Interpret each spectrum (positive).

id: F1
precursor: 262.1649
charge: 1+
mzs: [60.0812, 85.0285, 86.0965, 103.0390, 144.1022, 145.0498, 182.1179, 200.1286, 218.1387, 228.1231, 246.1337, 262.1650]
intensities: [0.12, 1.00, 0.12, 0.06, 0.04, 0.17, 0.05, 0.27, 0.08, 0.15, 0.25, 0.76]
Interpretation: Level 3: CAR 5:0;O | C12H23NO5 | [M+H]+. Elutes at 0.4 min.
Peak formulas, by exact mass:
- 60.0812 = C3H10N+
- 85.0285 = C4H5O2+
- 86.0965 = C5H12N+
- 103.0390 = C4H7O3+
- 144.1022 = C7H14NO2+
- 145.0498 = C6H9O4+
- 182.1179 = C10H16NO2+ loss of C2H8O3
- 200.1286 = C10H18NO3+ loss of C2H6O2
- 218.1387 = C10H20NO4+ loss of C2H4O
- 228.1231 = C11H18NO4+ loss of CH6O
- 246.1337 = C11H20NO5+ loss of CH4
- 262.1650 = precursor

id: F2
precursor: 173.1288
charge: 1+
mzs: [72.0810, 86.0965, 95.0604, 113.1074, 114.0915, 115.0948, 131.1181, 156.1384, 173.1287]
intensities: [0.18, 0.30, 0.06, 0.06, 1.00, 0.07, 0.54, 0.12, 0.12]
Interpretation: Neutral formula C8H16N2O2 ([M+H]+); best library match N-(4-acetamidobutyl)acetamide, SMILES CC(=O)NCCCCNC(C)=O. Stereochemistry is not determined. Elutes at 0.5 min.
Peak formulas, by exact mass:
- 72.0810 = C4H10N+
- 86.0965 = C5H12N+ loss of C3H5NO2
- 113.1074 = C6H13N2+ loss of C2H4O2
- 114.0915 = C6H12NO+ loss of C2H5NO
- 131.1181 = C6H15N2O+ loss of C2H2O
- 173.1287 = precursor

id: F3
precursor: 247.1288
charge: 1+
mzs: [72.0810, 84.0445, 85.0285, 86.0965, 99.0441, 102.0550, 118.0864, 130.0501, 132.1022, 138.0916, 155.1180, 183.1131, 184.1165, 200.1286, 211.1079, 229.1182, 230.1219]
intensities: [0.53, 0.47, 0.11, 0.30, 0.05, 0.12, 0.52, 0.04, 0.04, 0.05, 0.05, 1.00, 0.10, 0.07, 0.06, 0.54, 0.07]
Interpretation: Likely formula C10H18N2O5 ([M+H]+, ion C10H19N2O5+). Elutes at 0.4 min.
Peak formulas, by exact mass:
- 72.0810 = C4H10N+
- 84.0445 = C4H6NO+
- 85.0285 = C4H5O2+
- 86.0965 = C5H12N+
- 99.0441 = C5H7O2+
- 102.0550 = C4H8NO2+
- 118.0864 = C5H12NO2+
- 130.0501 = C5H8NO3+
- 132.1022 = C6H14NO2+
- 138.0916 = C8H12NO+
- 155.1180 = C8H15N2O+ loss of C2H4O4
- 183.1131 = C9H15N2O2+ loss of CH2O2 + H2O
- 211.1079 = C10H15N2O3+ loss of 2 H2O
- 229.1182 = C10H17N2O4+ loss of H2O
Chance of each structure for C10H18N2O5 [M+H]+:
- H-glu-val-oh, CC(C)C(NC(=O)C(N)CCC(=O)O)C(=O)O 0.49
- gamma-glutamylvaline, CC(C)C(NC(=O)CCC(N)C(=O)O)C(=O)O 0.09
- something else 0.42

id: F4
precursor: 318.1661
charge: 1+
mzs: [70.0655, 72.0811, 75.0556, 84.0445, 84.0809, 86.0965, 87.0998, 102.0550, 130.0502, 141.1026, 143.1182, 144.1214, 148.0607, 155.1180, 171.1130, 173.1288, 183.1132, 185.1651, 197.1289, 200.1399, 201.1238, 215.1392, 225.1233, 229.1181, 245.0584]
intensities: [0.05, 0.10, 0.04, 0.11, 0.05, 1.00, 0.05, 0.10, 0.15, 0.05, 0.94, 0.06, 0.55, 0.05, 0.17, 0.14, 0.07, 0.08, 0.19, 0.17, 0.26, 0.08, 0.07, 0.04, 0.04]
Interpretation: Likely formula C13H23N3O6 ([M+H]+, ion C13H24N3O6+). Elutes at 0.6 min.
Peak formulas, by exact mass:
- 70.0655 = C4H8N+
- 72.0811 = C4H10N+
- 75.0556 = C2H7N2O+
- 84.0445 = C4H6NO+
- 84.0809 = C5H10N+
- 86.0965 = C5H12N+
- 102.0550 = C4H8NO2+
- 130.0502 = C5H8NO3+
- 141.1026 = C7H13N2O+
- 143.1182 = C7H15N2O+
- 148.0607 = C5H10NO4+
- 155.1180 = C8H15N2O+
- 171.1130 = C8H15N2O2+
- 173.1288 = C8H17N2O2+
- 183.1132 = C9H15N2O2+
- 185.1651 = C10H21N2O+
- 197.1289 = C10H17N2O2+
- 200.1399 = C9H18N3O2+
- 201.1238 = C9H17N2O3+
- 215.1392 = C10H19N2O3+
- 225.1233 = C11H17N2O3+ loss of C2H7NO3
- 229.1181 = C10H17N2O4+ loss of C3H7NO2

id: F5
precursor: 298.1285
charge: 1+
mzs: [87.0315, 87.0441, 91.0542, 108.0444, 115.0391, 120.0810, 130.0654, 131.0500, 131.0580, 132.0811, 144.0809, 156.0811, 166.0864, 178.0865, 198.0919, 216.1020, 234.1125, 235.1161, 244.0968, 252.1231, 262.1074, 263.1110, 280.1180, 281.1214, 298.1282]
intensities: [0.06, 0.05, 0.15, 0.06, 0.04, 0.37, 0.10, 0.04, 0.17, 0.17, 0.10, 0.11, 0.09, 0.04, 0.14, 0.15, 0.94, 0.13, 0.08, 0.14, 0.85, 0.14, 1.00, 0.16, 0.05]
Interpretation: Level 3: related to the [M+H]+ ion of a known compound, O=CC(NC(Cc1ccccc1)C(=O)O)C(O)C(O)C(O)CO, with -CH2O (-30.0106 Da). Likely C14H19NO6, observed as [M+H]+. The scaffold is a hypothesis. Elutes at 0.6 min.
Peak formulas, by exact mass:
- 87.0441 = C4H7O2+
- 91.0542 = C7H7+
- 120.0810 = C8H10N+
- 130.0654 = C9H8N+
- 131.0500 = C9H7O+
- 132.0811 = C9H10N+
- 144.0809 = C10H10N+
- 156.0811 = C11H10N+
- 166.0864 = C9H12NO2+
- 178.0865 = C10H12NO2+
- 198.0919 = C13H12NO+
- 216.1020 = C13H14NO2+ loss of CH6O4
- 234.1125 = C13H16NO3+ loss of CH2O2 + H2O
- 244.0968 = C14H14NO3+ loss of 3 H2O
- 252.1231 = C13H18NO4+ loss of CH2O2
- 262.1074 = C14H16NO4+ loss of 2 H2O
- 280.1180 = C14H18NO5+ loss of H2O
- 298.1282 = precursor

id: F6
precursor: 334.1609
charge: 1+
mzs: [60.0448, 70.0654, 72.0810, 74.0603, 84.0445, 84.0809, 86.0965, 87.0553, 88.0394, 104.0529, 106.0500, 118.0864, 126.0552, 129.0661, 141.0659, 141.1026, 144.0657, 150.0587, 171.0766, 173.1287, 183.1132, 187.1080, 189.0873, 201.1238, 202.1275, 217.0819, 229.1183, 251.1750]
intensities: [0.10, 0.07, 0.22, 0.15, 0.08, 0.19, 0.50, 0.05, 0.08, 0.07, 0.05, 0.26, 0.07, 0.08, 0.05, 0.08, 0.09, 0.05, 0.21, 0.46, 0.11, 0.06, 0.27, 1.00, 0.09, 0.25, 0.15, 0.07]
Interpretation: Likely formula C13H23N3O7 ([M+H]+, ion C13H24N3O7+). Elutes at 0.4 min.
Peak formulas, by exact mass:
- 60.0448 = C2H6NO+
- 70.0654 = C4H8N+
- 72.0810 = C4H10N+
- 74.0603 = C3H8NO+
- 84.0445 = C4H6NO+
- 84.0809 = C5H10N+
- 86.0965 = C5H12N+
- 87.0553 = C3H7N2O+
- 88.0394 = C3H6NO2+
- 106.0500 = C3H8NO3+
- 118.0864 = C5H12NO2+
- 126.0552 = C6H8NO2+
- 129.0661 = C5H9N2O2+
- 141.0659 = C6H9N2O2+
- 141.1026 = C7H13N2O+
- 144.0657 = C6H10NO3+
- 171.0766 = C7H11N2O3+
- 173.1287 = C8H17N2O2+
- 183.1132 = C9H15N2O2+
- 187.1080 = C8H15N2O3+
- 189.0873 = C7H13N2O4+
- 201.1238 = C9H17N2O3+
- 217.0819 = C8H13N2O5+
- 229.1183 = C10H17N2O4+

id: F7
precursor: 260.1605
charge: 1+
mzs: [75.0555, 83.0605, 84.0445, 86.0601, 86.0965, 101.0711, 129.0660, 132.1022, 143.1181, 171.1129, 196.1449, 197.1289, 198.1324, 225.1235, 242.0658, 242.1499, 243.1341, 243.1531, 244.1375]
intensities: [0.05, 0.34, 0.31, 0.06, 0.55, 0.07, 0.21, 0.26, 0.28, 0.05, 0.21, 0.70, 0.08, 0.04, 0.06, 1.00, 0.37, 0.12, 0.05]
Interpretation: Likely formula C11H21N3O4 ([M+H]+, ion C11H22N3O4+). Likely class: Carboxylic acids and derivatives. Elutes at 0.5 min.
Peak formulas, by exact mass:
- 75.0555 = C2H7N2O+
- 83.0605 = C4H7N2+
- 84.0445 = C4H6NO+
- 86.0601 = C4H8NO+
- 86.0965 = C5H12N+
- 101.0711 = C4H9N2O+
- 129.0660 = C5H9N2O2+
- 132.1022 = C6H14NO2+
- 143.1181 = C7H15N2O+
- 171.1129 = C8H15N2O2+ loss of C3H7NO2
- 196.1449 = C10H18N3O+ loss of CH2O2 + H2O
- 197.1289 = C10H17N2O2+ loss of CH5NO2
- 225.1235 = C11H17N2O3+ loss of H2O + NH3
- 242.1499 = C11H20N3O3+ loss of H2O
- 243.1341 = C11H19N2O4+ loss of NH3
Chance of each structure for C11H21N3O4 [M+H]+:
- Gln-Ile, CCC(C)C(NC(=O)C(N)CCC(N)=O)C(=O)O 0.10
- Gln-Leu, CC(C)CC(NC(=O)C(N)CCC(N)=O)C(=O)O 0.06
- something else 0.84

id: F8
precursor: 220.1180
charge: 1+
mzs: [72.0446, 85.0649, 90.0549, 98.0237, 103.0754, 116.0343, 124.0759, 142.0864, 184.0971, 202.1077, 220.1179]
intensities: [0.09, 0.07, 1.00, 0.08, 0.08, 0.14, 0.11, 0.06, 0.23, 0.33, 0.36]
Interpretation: pantothenic acid, C9H17NO5, [M+H]+, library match (level 2). SMILES CC(C)(CO)C(O)C(=O)NCCC(=O)O Stereochemistry is not determined. Elutes at 0.6 min.
Peak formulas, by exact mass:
- 72.0446 = C3H6NO+
- 85.0649 = C5H9O+
- 90.0549 = C3H8NO2+
- 98.0237 = C4H4NO2+
- 103.0754 = C5H11O2+
- 116.0343 = C4H6NO3+
- 124.0759 = C7H10NO+ loss of C2H8O4
- 142.0864 = C7H12NO2+ loss of C2H6O3
- 184.0971 = C9H14NO3+ loss of 2 H2O
- 202.1077 = C9H16NO4+ loss of H2O
- 220.1179 = precursor

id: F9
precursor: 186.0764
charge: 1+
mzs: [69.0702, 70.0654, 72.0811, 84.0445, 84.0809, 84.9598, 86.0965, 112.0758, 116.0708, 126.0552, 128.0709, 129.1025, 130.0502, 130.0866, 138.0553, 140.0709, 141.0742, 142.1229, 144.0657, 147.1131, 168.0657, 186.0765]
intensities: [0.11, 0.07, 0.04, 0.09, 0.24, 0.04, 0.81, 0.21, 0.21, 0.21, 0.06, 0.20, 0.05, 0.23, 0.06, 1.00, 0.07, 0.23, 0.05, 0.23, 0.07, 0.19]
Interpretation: Ion formula C8H12NO4+; adduct and structure open. Elutes at 0.4 min.
Peak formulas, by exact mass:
- 69.0702 = C5H9+
- 70.0654 = C4H8N+
- 72.0811 = C4H10N+
- 84.0445 = C4H6NO+
- 84.0809 = C5H10N+
- 86.0965 = C5H12N+ loss of C3O4
- 112.0758 = C6H10NO+ loss of C2H2O3
- 116.0708 = C5H10NO2+ loss of C3H2O2
- 126.0552 = C6H8NO2+ loss of C2H4O2
- 128.0709 = C6H10NO2+ loss of C2H2O2
- 130.0502 = C5H8NO3+ loss of C3H4O
- 130.0866 = C6H12NO2+ loss of C2O2
- 138.0553 = C7H8NO2+ loss of CH4O2
- 140.0709 = C7H10NO2+ loss of CH2O2
- 144.0657 = C6H10NO3+ loss of C2H2O
- 168.0657 = C8H10NO3+ loss of H2O
- 186.0765 = precursor

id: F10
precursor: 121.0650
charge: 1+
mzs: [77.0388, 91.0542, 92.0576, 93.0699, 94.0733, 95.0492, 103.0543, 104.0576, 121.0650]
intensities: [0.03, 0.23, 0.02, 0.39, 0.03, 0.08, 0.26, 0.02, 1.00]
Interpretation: Ion formula C8H9O+; adduct and structure open. Elutes at 0.4 min.
Peak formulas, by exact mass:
- 77.0388 = C6H5+ loss of C2H4O
- 91.0542 = C7H7+ loss of CH2O
- 93.0699 = C7H9+ loss of CO
- 95.0492 = C6H7O+ loss of C2H2
- 103.0543 = C8H7+ loss of H2O
- 121.0650 = precursor

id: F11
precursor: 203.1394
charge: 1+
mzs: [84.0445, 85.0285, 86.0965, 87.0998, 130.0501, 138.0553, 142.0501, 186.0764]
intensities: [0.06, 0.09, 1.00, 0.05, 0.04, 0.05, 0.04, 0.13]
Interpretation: Likely formula C9H18N2O3 ([M+H]+, ion C9H19N2O3+). Elutes at 0.4 min.
Peak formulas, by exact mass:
- 84.0445 = C4H6NO+
- 85.0285 = C4H5O2+
- 86.0965 = C5H12N+
- 130.0501 = C5H8NO3+ loss of C4H11N
Chance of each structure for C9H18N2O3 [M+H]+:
- Leu-ala, CC(C)CC(N)C(=O)NC(C)C(=O)O 0.21
- H-ile-ala-oh, CCC(C)C(N)C(=O)NC(C)C(=O)O 0.06
- something else 0.73

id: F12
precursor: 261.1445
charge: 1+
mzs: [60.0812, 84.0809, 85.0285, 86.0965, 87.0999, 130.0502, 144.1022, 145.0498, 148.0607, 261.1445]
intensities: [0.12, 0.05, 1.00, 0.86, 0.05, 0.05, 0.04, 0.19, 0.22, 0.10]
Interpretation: Likely formula C11H20N2O5 ([M+H]+, ion C11H21N2O5+). Elutes at 0.4 min.
Peak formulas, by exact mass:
- 60.0812 = C3H10N+
- 84.0809 = C5H10N+
- 85.0285 = C4H5O2+
- 86.0965 = C5H12N+
- 130.0502 = C5H8NO3+
- 144.1022 = C7H14NO2+
- 145.0498 = C6H9O4+
- 148.0607 = C5H10NO4+
- 261.1445 = precursor

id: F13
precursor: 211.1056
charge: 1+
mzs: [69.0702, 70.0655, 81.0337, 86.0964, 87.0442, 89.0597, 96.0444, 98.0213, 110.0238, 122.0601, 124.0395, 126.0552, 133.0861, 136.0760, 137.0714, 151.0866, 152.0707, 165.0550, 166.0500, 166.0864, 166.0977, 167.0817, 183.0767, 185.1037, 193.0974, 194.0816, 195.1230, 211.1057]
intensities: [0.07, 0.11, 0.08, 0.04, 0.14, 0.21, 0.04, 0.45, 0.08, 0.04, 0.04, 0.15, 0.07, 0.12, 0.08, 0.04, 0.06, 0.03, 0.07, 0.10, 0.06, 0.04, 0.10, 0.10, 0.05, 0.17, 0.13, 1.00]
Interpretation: Likely formula C8H16N2O3 ([M+Na]+, ion C8H16N2NaO3+). Likely class: Carboxylic acids and derivatives. Elutes at 0.6 min.
Peak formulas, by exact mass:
- 69.0702 = C5H9+
- 70.0655 = C4H8N+
- 81.0337 = C5H5O+
- 86.0964 = C5H12N+
- 87.0442 = C4H7O2+
- 89.0597 = C4H9O2+
- 96.0444 = C5H6NO+
- 98.0213 = C2H5NNaO2+
- 110.0238 = C5H4NO2+
- 122.0601 = C7H8NO+ loss of CH8NNaO2
- 124.0395 = C6H6NO2+ loss of C2H10NNaO
- 126.0552 = C6H8NO2+ loss of C2H8NNaO
- 133.0861 = C6H13O3+ loss of C2H3N2Na
- 136.0760 = C8H10NO+ loss of H6NNaO2
- 137.0714 = C7H9N2O+ loss of CH7NaO2
- 151.0866 = C8H11N2O+ loss of H5NaO2
- 152.0707 = C8H10NO2+ loss of H6NNaO
- 211.1057 = precursor
Chance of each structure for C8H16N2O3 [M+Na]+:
- isoleucylglycine, CCC(C)C(N)C(=O)NCC(=O)O 0.10
- something else 0.90

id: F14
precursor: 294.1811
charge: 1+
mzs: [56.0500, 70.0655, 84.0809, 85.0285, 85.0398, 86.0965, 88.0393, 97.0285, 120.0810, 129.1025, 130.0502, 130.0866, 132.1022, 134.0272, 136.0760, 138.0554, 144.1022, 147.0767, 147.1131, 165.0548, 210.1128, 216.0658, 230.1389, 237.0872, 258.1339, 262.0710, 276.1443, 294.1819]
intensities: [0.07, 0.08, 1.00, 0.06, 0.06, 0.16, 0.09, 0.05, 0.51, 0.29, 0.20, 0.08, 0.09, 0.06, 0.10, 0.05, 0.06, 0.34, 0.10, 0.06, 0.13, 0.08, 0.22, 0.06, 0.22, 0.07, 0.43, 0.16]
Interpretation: Likely formula C15H23N3O3 ([M+H]+, ion C15H24N3O3+). Elutes at 0.5 min.
Peak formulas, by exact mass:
- 56.0500 = C3H6N+
- 70.0655 = C4H8N+
- 84.0809 = C5H10N+
- 85.0285 = C4H5O2+
- 85.0398 = C3H5N2O+
- 86.0965 = C5H12N+
- 88.0393 = C3H6NO2+
- 97.0285 = C5H5O2+
- 120.0810 = C8H10N+
- 129.1025 = C6H13N2O+
- 130.0502 = C5H8NO3+
- 130.0866 = C6H12NO2+
- 132.1022 = C6H14NO2+
- 136.0760 = C8H10NO+
- 138.0554 = C7H8NO2+
- 144.1022 = C7H14NO2+
- 147.0767 = C5H11N2O3+
- 147.1131 = C6H15N2O2+
- 165.0548 = C9H9O3+
- 210.1128 = C11H16NO3+ loss of C4H8N2
- 294.1819 = precursor
Chance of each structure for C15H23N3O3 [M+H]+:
- Lysylphenylalanine, NCCCCC(N)C(=O)NC(Cc1ccccc1)C(=O)O 0.47
- phenylalanyllysine, NCCCCC(NC(=O)C(N)Cc1ccccc1)C(=O)O 0.11
- something else 0.42

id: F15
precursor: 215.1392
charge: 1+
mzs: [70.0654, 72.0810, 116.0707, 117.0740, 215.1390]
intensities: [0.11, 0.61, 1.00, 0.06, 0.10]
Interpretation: C10H18N2O3, seen as [M+H]+. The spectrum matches Valylproline, CC(C)C(N)C(=O)N1CCCC1C(=O)O (MSI level 2). Elutes at 0.5 min.
Peak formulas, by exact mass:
- 70.0654 = C4H8N+ pyrrolinium (proline/pyrrolidine immonium)
- 72.0810 = C4H10N+ valine immonium
- 116.0707 = C5H10NO2+ loss of C5H9NO
- 215.1390 = precursor

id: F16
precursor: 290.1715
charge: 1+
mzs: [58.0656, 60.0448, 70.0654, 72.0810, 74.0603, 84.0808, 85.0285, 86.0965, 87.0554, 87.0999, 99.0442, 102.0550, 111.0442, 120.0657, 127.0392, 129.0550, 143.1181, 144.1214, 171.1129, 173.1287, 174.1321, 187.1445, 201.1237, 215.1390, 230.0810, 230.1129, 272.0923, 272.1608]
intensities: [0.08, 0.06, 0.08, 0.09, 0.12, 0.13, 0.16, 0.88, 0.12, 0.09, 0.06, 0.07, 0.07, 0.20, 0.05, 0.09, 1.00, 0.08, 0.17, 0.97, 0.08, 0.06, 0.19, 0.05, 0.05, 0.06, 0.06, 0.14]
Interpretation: Likely formula C12H23N3O5 ([M+H]+, ion C12H24N3O5+). Likely class: Carboxylic acids and derivatives. Elutes at 0.6 min.
Peak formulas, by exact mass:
- 58.0656 = C3H8N+
- 60.0448 = C2H6NO+
- 70.0654 = C4H8N+
- 72.0810 = C4H10N+
- 74.0603 = C3H8NO+
- 84.0808 = C5H10N+
- 85.0285 = C4H5O2+
- 86.0965 = C5H12N+
- 87.0554 = C3H7N2O+
- 99.0442 = C5H7O2+
- 102.0550 = C4H8NO2+
- 111.0442 = C6H7O2+
- 120.0657 = C4H10NO3+
- 127.0392 = C6H7O3+
- 129.0550 = C6H9O3+
- 143.1181 = C7H15N2O+
- 171.1129 = C8H15N2O2+
- 173.1287 = C8H17N2O2+
- 187.1445 = C9H19N2O2+
- 201.1237 = C9H17N2O3+ loss of C3H7NO2
- 215.1390 = C10H19N2O3+ loss of C2H5NO2
- 230.1129 = C9H16N3O4+ loss of C3H8O
- 272.1608 = C12H22N3O4+ loss of H2O
Chance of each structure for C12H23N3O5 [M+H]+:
- Leu-Ser-Ala, CC(C)CC(N)C(=O)NC(CO)C(=O)NC(C)C(=O)O 0.08
- Ser-Leu-Ala, CC(C)CC(NC(=O)C(N)CO)C(=O)NC(C)C(=O)O 0.07
- Gly-Leu-Thr, CC(C)CC(NC(=O)CN)C(=O)NC(C(=O)O)C(C)O 0.06
- something else 0.79

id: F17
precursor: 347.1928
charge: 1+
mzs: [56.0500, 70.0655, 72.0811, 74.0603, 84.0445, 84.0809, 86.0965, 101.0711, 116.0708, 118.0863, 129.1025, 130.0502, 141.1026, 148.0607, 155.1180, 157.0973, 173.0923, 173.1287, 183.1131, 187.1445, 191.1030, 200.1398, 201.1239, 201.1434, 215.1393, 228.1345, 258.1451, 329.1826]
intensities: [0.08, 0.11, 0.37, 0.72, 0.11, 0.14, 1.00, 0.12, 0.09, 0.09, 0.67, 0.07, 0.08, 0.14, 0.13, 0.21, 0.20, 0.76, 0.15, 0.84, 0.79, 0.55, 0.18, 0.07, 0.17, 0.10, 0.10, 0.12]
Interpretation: Likely formula C14H26N4O6 ([M+H]+, ion C14H27N4O6+). Elutes at 0.5 min.
Peak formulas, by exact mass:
- 56.0500 = C3H6N+
- 70.0655 = C4H8N+
- 72.0811 = C4H10N+
- 74.0603 = C3H8NO+
- 84.0445 = C4H6NO+
- 84.0809 = C5H10N+
- 86.0965 = C5H12N+
- 101.0711 = C4H9N2O+
- 116.0708 = C5H10NO2+
- 118.0863 = C5H12NO2+
- 129.1025 = C6H13N2O+
- 130.0502 = C5H8NO3+
- 141.1026 = C7H13N2O+
- 148.0607 = C5H10NO4+
- 155.1180 = C8H15N2O+
- 157.0973 = C7H13N2O2+
- 173.0923 = C7H13N2O3+
- 173.1287 = C8H17N2O2+
- 183.1131 = C9H15N2O2+
- 187.1445 = C9H19N2O2+
- 191.1030 = C7H15N2O4+
- 200.1398 = C9H18N3O2+
- 201.1239 = C9H17N2O3+
- 215.1393 = C10H19N2O3+
- 228.1345 = C10H18N3O3+
- 258.1451 = C11H20N3O4+ loss of C3H7NO2
- 329.1826 = C14H25N4O5+ loss of H2O

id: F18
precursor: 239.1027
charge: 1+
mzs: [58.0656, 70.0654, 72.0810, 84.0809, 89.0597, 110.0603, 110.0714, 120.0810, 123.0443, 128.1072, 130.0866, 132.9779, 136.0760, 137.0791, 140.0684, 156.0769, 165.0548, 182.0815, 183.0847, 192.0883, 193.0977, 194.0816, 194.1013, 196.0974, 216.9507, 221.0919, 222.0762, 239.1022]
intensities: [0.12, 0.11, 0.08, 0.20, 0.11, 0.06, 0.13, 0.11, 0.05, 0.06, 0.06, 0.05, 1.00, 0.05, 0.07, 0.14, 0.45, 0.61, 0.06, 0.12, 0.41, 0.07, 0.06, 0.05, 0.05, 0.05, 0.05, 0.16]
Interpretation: C11H14N2O4, [M+H]+: Gly-Tyr or an isomer (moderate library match). NCC(=O)NC(Cc1ccc(O)cc1)C(=O)O. Elutes at 0.5 min.
Peak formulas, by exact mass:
- 70.0654 = C4H8N+
- 72.0810 = C4H10N+
- 84.0809 = C5H10N+
- 120.0810 = C8H10N+
- 123.0443 = C7H7O2+
- 130.0866 = C6H12NO2+
- 136.0760 = C8H10NO+
- 165.0548 = C9H9O3+ loss of C2H6N2O
- 182.0815 = C9H12NO3+ loss of C2H3NO
- 193.0977 = C10H13N2O2+ loss of CH2O2
- 194.0816 = C10H12NO3+ loss of CH3NO
- 221.0919 = C11H13N2O3+ loss of H2O
- 222.0762 = C11H12NO4+ loss of NH3
- 239.1022 = precursor

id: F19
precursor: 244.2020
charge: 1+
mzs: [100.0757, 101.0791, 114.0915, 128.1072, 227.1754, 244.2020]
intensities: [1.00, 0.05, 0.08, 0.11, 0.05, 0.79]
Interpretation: Likely formula C12H25N3O2 ([M+H]+, ion C12H26N3O2+). Elutes at 0.4 min.
Peak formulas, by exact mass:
- 100.0757 = C5H10NO+
- 114.0915 = C6H12NO+
- 128.1072 = C7H14NO+
- 227.1754 = C12H23N2O2+ loss of NH3
- 244.2020 = precursor
Chance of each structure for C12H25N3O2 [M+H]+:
- CCC(=O)NCCCCNCCCNC(C)=O (in silico) 0.17
- CCC(=O)NCCCNCCCCNC(C)=O (in silico) 0.04
- something else 0.79

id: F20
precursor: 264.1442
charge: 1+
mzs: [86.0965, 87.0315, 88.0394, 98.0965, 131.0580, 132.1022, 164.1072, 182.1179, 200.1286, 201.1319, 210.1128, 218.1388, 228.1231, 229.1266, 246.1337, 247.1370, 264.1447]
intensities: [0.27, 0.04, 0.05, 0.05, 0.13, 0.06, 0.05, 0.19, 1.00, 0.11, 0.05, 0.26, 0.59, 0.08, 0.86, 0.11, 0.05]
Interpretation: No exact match. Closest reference: a known compound, CC(C)CC(NC(C=O)C(O)C(O)C(O)CO)C(=O)O ([M+H]+ 294.1547), shifted by -30.0106 (-CH2O). Likely C11H21NO6, observed as [M+H]+. The link is tentative. Elutes at 0.4 min.
Peak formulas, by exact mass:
- 86.0965 = C5H12N+
- 88.0394 = C3H6NO2+
- 98.0965 = C6H12N+
- 132.1022 = C6H14NO2+
- 164.1072 = C10H14NO+
- 182.1179 = C10H16NO2+ loss of CH6O4
- 200.1286 = C10H18NO3+ loss of CH2O2 + H2O
- 210.1128 = C11H16NO3+ loss of 3 H2O
- 218.1388 = C10H20NO4+ loss of CH2O2
- 228.1231 = C11H18NO4+ loss of 2 H2O
- 246.1337 = C11H20NO5+ loss of H2O
- 264.1447 = precursor

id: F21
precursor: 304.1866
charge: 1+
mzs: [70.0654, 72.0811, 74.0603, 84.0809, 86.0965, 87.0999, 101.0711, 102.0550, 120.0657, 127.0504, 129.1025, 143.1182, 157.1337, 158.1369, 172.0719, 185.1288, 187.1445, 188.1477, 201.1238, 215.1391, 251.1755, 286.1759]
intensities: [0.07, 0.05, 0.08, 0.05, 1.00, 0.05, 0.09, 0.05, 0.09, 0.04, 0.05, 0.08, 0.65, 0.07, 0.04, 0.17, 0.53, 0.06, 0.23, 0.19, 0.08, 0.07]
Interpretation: Likely formula C13H25N3O5 ([M+H]+, ion C13H26N3O5+). Likely class: Polypeptides. Elutes at 0.6 min.
Peak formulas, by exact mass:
- 70.0654 = C4H8N+
- 72.0811 = C4H10N+
- 74.0603 = C3H8NO+
- 84.0809 = C5H10N+
- 86.0965 = C5H12N+
- 101.0711 = C4H9N2O+
- 102.0550 = C4H8NO2+
- 120.0657 = C4H10NO3+
- 127.0504 = C5H7N2O2+
- 129.1025 = C6H13N2O+
- 143.1182 = C7H15N2O+
- 157.1337 = C8H17N2O+
- 172.0719 = C6H10N3O3+
- 185.1288 = C9H17N2O2+
- 187.1445 = C9H19N2O2+
- 201.1238 = C9H17N2O3+
- 215.1391 = C10H19N2O3+ loss of C3H7NO2
- 286.1759 = C13H24N3O4+ loss of H2O
Chance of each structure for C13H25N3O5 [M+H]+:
- Ile-Ala-Thr, CCC(C)C(N)C(=O)NC(C)C(=O)NC(C(=O)O)C(C)O 0.24
- Leu-Ala-Thr, CC(C)CC(N)C(=O)NC(C)C(=O)NC(C(=O)O)C(C)O 0.06
- something else 0.70

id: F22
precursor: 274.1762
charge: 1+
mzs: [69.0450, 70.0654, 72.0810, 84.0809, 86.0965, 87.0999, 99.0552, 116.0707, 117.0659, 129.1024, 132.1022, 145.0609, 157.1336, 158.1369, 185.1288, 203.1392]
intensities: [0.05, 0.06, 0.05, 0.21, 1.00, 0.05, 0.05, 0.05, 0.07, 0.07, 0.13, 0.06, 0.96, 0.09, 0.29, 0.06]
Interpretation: Likely formula C12H23N3O4 ([M+H]+, ion C12H24N3O4+). Elutes at 0.6 min.
Peak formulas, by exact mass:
- 69.0450 = C3H5N2+
- 70.0654 = C4H8N+
- 72.0810 = C4H10N+
- 84.0809 = C5H10N+
- 86.0965 = C5H12N+
- 99.0552 = C4H7N2O+
- 116.0707 = C5H10NO2+
- 117.0659 = C4H9N2O2+
- 129.1024 = C6H13N2O+
- 132.1022 = C6H14NO2+
- 145.0609 = C5H9N2O3+
- 157.1336 = C8H17N2O+
- 185.1288 = C9H17N2O2+ loss of C3H7NO2
- 203.1392 = C9H19N2O3+ loss of C3H5NO
Chance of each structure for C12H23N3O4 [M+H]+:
- Ala-Leu-Ala, CC(C)CC(NC(=O)C(C)N)C(=O)NC(C)C(=O)O 0.17
- Ala-Ile-Ala, CCC(C)C(NC(=O)C(C)N)C(=O)NC(C)C(=O)O 0.10
- Ala-Ala-Ile, CCC(C)C(NC(=O)C(C)NC(=O)C(C)N)C(=O)O 0.07
- Leu-Ala-Ala, CC(C)CC(N)C(=O)NC(C)C(=O)NC(C)C(=O)O 0.04
- something else 0.62

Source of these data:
Sample origin: Homo sapiens
Instrument: Q Exactive
Preparation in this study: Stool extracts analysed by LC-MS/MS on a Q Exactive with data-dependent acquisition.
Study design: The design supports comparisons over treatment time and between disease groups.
Material: feces
Time: week 2
Clinical group: ulcerative colitis
Title: Untargeted Metabolomics Samples UCSD
Tags: untargeted metabolomics, LCMS
